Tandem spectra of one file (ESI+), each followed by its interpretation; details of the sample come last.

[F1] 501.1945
strong (>30%): 84.0439 [C4H6NO+] 101.0710 [C4H9N2O+]
medium (5-30%): 70.0639 84.0792 85.0478 86.0957 [C5H12N+] 102.0548 [C4H8NO2+] 129.0662 [C5H9N2O2+] 130.0495 [C5H8NO3+] 133.0615 [C4H9N2O3+] 213.0870 [C9H13N2O4+] 227.0657 [C9H11N2O5+] 241.0818 [C10H13N2O5+] 242.1126 243.1114 244.0907 258.1063 369.1391 [C15H21N4O7+]
Call: C19H29N6O10+; most likely C19H28N6O10 as [M+H]+. No structure assigned. Likely class: Polypeptides. Confidence 0.96. tR 136 s.
Chance of each structure for C19H28N6O10 [M+H]+: 22% NC(=O)CCC(NC(=O)C(CCC(=O)O)NC(=O)C1CCC(=O)N1)C(=O)NC(CC(N)=O)C(=O)O (in silico) | 78% none of these

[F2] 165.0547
strong (>30%): 65.0376 77.0382 [C6H5+ (C3H4O3 lost)] 95.0490 [C6H7O+ (C3H2O2 lost)] 119.0490 [C8H7O+ (CH2O2 lost)] 123.0441 [C7H7O2+ (C2H2O lost)]
medium (5-30%): 51.0227 78.0411 91.0538 [C7H7+ (C2H2O3 lost)] 105.0446 109.0656 [C7H9O+ (C2O2 lost)] 120.0530 124.0469 147.0438 [C9H7O2+ (H2O lost)] 149.0438
weak (<5%): 57.0560 92.0578 103.0528 118.0653
Call: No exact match. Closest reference: Tropic acid, O=C(O)C(CO)c1ccccc1 ([M+H-H2O]+ 149.0597), shifted by +15.9949 (+O). Ion formula C9H9O3+. The formula is firmer than the structure. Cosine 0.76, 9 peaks. tR 116 s.

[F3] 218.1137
strong (>30%): 70.0648 [C4H8N+] 74.0595 [C3H8NO+] 115.0871 [C5H11N2O+] 118.0862 [C5H12NO2+] 155.0819 [C7H11N2O2+ (CH5NO2 lost)] 159.0788
medium (5-30%): 55.0541 [C4H7+] 56.0477 58.9947 71.0598 [C3H7N2+] 72.0462 84.0442 [C4H6NO+] 86.0978 99.0565 113.0724 114.0553 [C5H8NO2+] 173.1312 201.1209
Call: C8H16N3O4+; most likely C8H15N3O4 as [M+H]+. No structure assigned. Likely class: Carboxylic acids and derivatives. Confidence 0.91. tR 120 s.
Chance of each structure for C8H15N3O4 [M+H]+: 34% Acetylcitrulline, CC(=O)NC(CCCNC(N)=O)C(=O)O | 66% none of these

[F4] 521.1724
strong (>30%): 84.0440 [C4H6NO+] 102.0561 217.0832 [C8H13N2O5+] 245.0766 [C9H13N2O6+] 259.0907
medium (5-30%): 71.0861 [C5H11+] 74.0226 130.0502 [C5H8NO3+] 132.1019 [C6H14NO2+] 148.0605 [C5H10NO4+] 149.0228 [C8H5O3+] 182.0467 [C11H6N2O+•] 199.0700 230.1204 241.0836 [C10H13N2O5+] 277.0997 [C5H17N4O9+] 346.1271 348.0734 [C16H14NO8+]
Call: C19H29N4O13+; most likely C19H28N4O13 as [M+H]+. No structure assigned. Likely class: Polypeptides. Confidence 0.94. tR 121 s.
Chance of each structure for C19H28N4O13 [M+H]+: 7% NC(CC(=O)O)C(=O)NC(CCC(=O)O)C(=O)NC(CCC(=O)O)C(=O)NC(CCC(=O)O)C(=O)O (in silico) | 3% NC(CC(=O)NC(CCC(=O)O)C(=O)NC(CCC(=O)O)C(=O)NC(CCC(=O)O)C(=O)O)C(=O)O (in silico) | 90% none of these

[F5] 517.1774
strong (>30%): 84.0437 [C4H6NO+] 130.0497 [C5H8NO3+] 241.0816 [C10H13N2O5+] 259.0919 [C10H15N2O6+]
medium (5-30%): 56.0491 [C3H6N+] 102.0549 [C4H8NO2+] 147.0769 [C5H11N2O3+] 148.0608 [C5H10NO4+] 195.0776 [C9H11N2O3+] 213.0863 [C9H13N2O4+] 242.0856 260.0950 260.1606 [C11H22N3O4+]
weak (<5%): 70.0638 85.0472 86.0958 [C5H12N+] 147.1140 156.0818
Call: Composition C20H29N4O12+; not identified further. Likely class: Carboxylic acids and derivatives. Confidence 0.92. tR 134 s.

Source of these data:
Sample origin: Pseudomonas aeruginosa
Acquired on: timsTOF Pro
Extract: methanol
Material: bacterial cell pellet
Medium: LB medium
Method: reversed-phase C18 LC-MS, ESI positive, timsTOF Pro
Strain: isolate MHH17767
Time: grown to OD600 about 2
Data set: Pseudomonas aeruginosa clinical isolates
Keywords: Pseudomonas aeruginosa
